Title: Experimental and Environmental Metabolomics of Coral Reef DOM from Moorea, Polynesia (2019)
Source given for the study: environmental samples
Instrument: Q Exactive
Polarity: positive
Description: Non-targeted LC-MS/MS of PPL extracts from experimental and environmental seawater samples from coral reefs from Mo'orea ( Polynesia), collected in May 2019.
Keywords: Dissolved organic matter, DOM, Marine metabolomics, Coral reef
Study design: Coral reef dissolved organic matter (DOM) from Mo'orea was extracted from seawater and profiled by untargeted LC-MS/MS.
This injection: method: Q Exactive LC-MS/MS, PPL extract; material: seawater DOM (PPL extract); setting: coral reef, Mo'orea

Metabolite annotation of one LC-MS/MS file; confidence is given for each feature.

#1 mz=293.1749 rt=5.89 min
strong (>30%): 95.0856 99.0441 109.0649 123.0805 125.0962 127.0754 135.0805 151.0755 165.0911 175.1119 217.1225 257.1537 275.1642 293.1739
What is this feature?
Assigned ions: 275.1642 C17H23O3+, 175.1119 C12H15O+, 109.0649 C7H9O+, 99.0441 C5H7O2+. Ion formula C17H25O4+; adduct and structure open.

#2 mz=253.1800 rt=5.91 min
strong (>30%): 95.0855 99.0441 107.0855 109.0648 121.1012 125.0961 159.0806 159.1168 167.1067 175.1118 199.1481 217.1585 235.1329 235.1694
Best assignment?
Fragments: 175.1118 C12H15O+, 159.1168 C12H15+, 109.0648 C7H9O+, 107.0855 C8H11+. Ion formula C15H25O3+; adduct and structure open.

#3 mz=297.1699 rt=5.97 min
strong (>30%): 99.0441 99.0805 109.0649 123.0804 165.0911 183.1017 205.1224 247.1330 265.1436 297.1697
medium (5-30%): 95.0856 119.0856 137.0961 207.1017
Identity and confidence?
Fragment formulas: 265.1436 C15H21O4+, 247.1330 C15H19O3+, 183.1017 C10H15O3+, 99.0441 C5H7O2+. Ion formula C16H25O5+; adduct and structure open.
